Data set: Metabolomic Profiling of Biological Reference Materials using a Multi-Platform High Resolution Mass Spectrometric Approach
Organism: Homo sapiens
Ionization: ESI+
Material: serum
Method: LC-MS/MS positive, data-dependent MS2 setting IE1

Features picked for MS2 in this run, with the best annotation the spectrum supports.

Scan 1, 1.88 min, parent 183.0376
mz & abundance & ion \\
98.984 & 15 &  \\
105.034 & 10 &  \\
137.001 & 9 &  \\
137.033 & 5 & C4H6N2NaO2+ loss of CH2O2 \\
138.016 & 6 & C4H5NNaO3+ loss of CH3NO \\
155.010 & 7 &  \\
155.043 & 43 & C4H8N2NaO3+ loss of CO \\
164.984 & 5 &  \\
166.011 & 73 & C5H5NNaO4+ loss of NH3 \\
183.038 & 100 & C5H8N2NaO4+ (precursor) \\
Which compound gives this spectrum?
C5H8N2NaO4+; most likely C5H8N2O4 as [M+Na]+. No structure assigned. Confidence 0.96.
Possible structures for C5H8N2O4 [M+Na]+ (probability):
- 0.44 4-amino-2-formamido-4-oxobutanoic acid, NC(=O)CC(NC=O)C(=O)O
- 0.56 not listed

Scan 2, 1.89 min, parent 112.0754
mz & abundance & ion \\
56.050 & 21 & C3H6N+ loss of C3H4O \\
67.054 & 36 & C5H7+ loss of CH3NO \\
68.050 & 15 & C4H6N+ loss of C2H4O \\
70.065 & 10 & C4H8N+ loss of C2H2O \\
70.942 & 30 &  \\
83.061 & 10 &  \\
84.081 & 100 & C5H10N+ loss of CO \\
88.952 & 17 &  \\
95.060 & 71 &  \\
112.076 & 55 & C6H10NO+ (precursor) \\
Identity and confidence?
The ion is C6H10NO+. Confidence 1.00.
Possible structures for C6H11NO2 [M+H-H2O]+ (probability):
- 0.15 Pipecolic acid, O=C(O)C1CCCCN1
- 0.04 cycloleucine, NC1(C(=O)O)CCCC1
- 0.81 not listed

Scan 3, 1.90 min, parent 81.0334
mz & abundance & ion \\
51.023 & 3 &  \\
53.039 & 100 & C4H5+ loss of CO \\
54.034 & 20 &  \\
79.054 & 68 &  \\
81.034 & 99 & C5H5O+ (precursor) \\
Which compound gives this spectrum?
The ion is C5H5O+. Confidence 0.97.

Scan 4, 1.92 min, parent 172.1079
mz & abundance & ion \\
60.081 & 19 & C3H10N+ \\
86.096 & 7 & C5H12N+ loss of C2H2N2O2 \\
113.034 & 48 & C4H5N2O2+ loss of C3H9N \\
172.108 & 100 & C7H14N3O2+ (precursor) \\
What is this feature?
The ion is C7H14N3O2+. Class: Organonitrogen compounds. May be an in-source fragment. Confidence 0.99.

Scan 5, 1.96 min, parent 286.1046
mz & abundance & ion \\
86.096 & 9 & C5H12N+ \\
103.039 & 4 &  \\
104.107 & 100 & C5H14NO+ \\
184.073 & 66 & C5H15NO4P+ \\
268.094 & 12 & C9H19NO6P+ loss of H2O \\
286.105 & 41 & C9H21NO7P+ (precursor) \\
What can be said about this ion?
The ion is C9H21NO7P+. Confidence 0.99.
Possible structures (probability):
- 0.23 alpha-lysophosphatidylcholine, C[N+](C)(C)CCOP(=O)(O)OCC(CO)OC=O as [M+H]+
- 0.14 C[N+](C)(C)CCOP(=O)([O-])OCC(O)COC=O as [M+H]+ (in silico)
- 0.63 not listed

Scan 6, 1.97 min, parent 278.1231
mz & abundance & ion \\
70.065 & 100 & C4H8N+ \\
114.055 & 8 & C5H8NO2+ \\
116.071 & 85 & C5H10NO2+ \\
127.039 & 8 & C6H7O3+ \\
146.982 & 10 &  \\
173.044 & 10 & C7H9O5+ \\
206.055 & 42 &  \\
219.003 & 9 &  \\
260.112 & 24 & C11H18NO6+ loss of H2O \\
278.124 & 85 & C11H20NO7+ (precursor) \\
Best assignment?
C11H20NO7+; most likely C11H19NO7 as [M+H]+. No structure assigned. Class: Carboxylic acids and derivatives. Confidence 0.96.
Possible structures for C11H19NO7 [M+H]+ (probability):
- 0.15 O=C(OCC1OC(O)C(O)C(O)C1O)C1CCCN1
- 0.11 O=CC(O)C(O)C(O)C(O)COC(=O)C1CCCN1
- 0.74 not listed

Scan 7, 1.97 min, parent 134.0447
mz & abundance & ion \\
60.045 & 100 & C2H6NO+ loss of C2H2O3 \\
70.029 & 9 & C3H4NO+ loss of CH2O2 + H2O \\
88.039 & 22 & C3H6NO2+ loss of CH2O2 \\
102.091 & 17 &  \\
106.050 & 13 & C3H8NO3+ loss of CO \\
116.034 & 8 & C4H6NO3+ loss of H2O \\
Best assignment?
C4H8NO4+; most likely C4H7NO4 as [M+H]+. No structure assigned. Confidence 0.96.
Possible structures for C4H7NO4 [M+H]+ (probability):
- 0.07 2-formamido-3-hydroxypropanoic acid, O=CNC(CO)C(=O)O (in silico)
- 0.06 2-amino-3-formyloxypropanoic acid, NC(COC=O)C(=O)O
- 0.05 3-amino-4-hydroxy-2-oxobutanoic acid, NC(CO)C(=O)C(=O)O
- 0.82 not listed

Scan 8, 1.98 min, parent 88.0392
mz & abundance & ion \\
56.050 & 5 &  \\
60.045 & 74 & C2H6NO+ loss of CO \\
60.081 & 2 &  \\
70.029 & 18 & C3H4NO+ loss of H2O \\
70.065 & 19 &  \\
70.073 & 4 &  \\
71.013 & 6 & C3H3O2+ loss of NH3 \\
71.049 & 9 &  \\
72.998 & 11 &  \\
88.039 & 100 & C3H6NO2+ (precursor) \\
Annotation?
The ion is C3H6NO2+. May be an in-source fragment. Confidence 0.96.
